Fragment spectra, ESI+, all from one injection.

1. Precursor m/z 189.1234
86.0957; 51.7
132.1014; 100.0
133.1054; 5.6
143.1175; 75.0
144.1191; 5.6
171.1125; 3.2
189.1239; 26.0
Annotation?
Ion C8H17N2O3+, likely [M+H]+ of C8H16N2O3; structure open. (p = 0.95). Eluted at 36 s.
Peak assignments: 189.1239 C8H17N2O3+ precursor | 143.1175 C7H15N2O+ (CH2O2 lost) | 132.1014 C6H14NO2+ (C2H3NO lost) | 86.0957 C5H12N+
Ranked candidates for C8H16N2O3 [M+H]+: 15% Gly-Ile, CCC(C)C(NC(=O)CN)C(=O)O | 12% Gly-Leu, CC(C)CC(NC(=O)CN)C(=O)O | 73% other

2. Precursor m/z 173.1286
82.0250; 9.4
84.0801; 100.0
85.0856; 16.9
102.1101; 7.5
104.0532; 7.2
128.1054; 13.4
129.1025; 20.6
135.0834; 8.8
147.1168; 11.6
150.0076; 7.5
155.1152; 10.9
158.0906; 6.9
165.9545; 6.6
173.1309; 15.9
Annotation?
Composition C8H17N2O2+; not identified further. May be an in-source fragment. (p = 0.94). Eluted at 32 s.
Peak assignments: 129.1025 C6H13N2O+ (C2H4O lost) | 128.1054 C7H14NO+ (CH3NO lost) | 84.0801 C5H10N+ (C3H7NO2 lost)

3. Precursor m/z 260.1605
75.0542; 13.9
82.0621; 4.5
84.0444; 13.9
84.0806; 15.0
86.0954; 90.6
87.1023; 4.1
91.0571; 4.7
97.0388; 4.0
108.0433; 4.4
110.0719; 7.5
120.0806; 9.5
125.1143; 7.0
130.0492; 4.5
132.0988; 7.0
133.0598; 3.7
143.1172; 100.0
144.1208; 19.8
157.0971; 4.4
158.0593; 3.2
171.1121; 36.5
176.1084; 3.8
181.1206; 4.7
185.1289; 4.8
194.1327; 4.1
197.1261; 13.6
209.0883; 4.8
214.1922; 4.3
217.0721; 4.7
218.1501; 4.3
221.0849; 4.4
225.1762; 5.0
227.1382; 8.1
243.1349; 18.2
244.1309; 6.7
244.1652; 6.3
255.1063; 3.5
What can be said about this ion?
Ion C11H22N3O4+, likely [M+H]+ of C11H21N3O4; structure open. Likely class: Carboxylic acids and derivatives. (p = 0.93). Eluted at 33 s.
Peak assignments: 243.1349 C11H19N2O4+ (NH3 lost) | 218.1501 C9H20N3O3+ (C2H2O lost) | 185.1289 C9H17N2O2+ (C2H5NO2 lost) | 171.1121 C8H15N2O2+ (C3H7NO2 lost) | 157.0971 C7H13N2O2+ | 143.1172 C7H15N2O+ | 130.0492 C5H8NO3+ | 110.0719 C5H8N3+ | 108.0433 C6H6NO+ | 86.0954 C5H12N+ | 84.0806 C5H10N+ | 84.0444 C4H6NO+ | 75.0542 C2H7N2O+
Ranked candidates for C11H21N3O4 [M+H]+: 9% Gly-Ile-Ala, CCC(C)C(NC(=O)CN)C(=O)NC(C)C(=O)O | 6% Gly-Ala-Ile, CCC(C)C(NC(=O)C(C)NC(=O)CN)C(=O)O | 4% Ala-Gly-Ile, CCC(C)C(NC(=O)CNC(=O)C(C)N)C(=O)O | 3% Gly-Leu-Ala, CC(C)CC(NC(=O)CN)C(=O)NC(C)C(=O)O | 78% other

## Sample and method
Species named by the depositors: Homo sapiens
Acquired on: maXis
Preparation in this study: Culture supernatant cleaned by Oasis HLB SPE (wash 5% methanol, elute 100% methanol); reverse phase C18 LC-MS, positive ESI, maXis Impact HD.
Sample: strain: Streptococcus sp. ACS2; method: C18 reverse phase, positive ESI, maXis Impact HD; setting: aerobic; extract: SPE, 100% methanol elution; material: culture supernatant; medium: brain heart infusion broth
Data set: HMP cultures full set
Keywords: bacteria, cultures, gut
MassIVE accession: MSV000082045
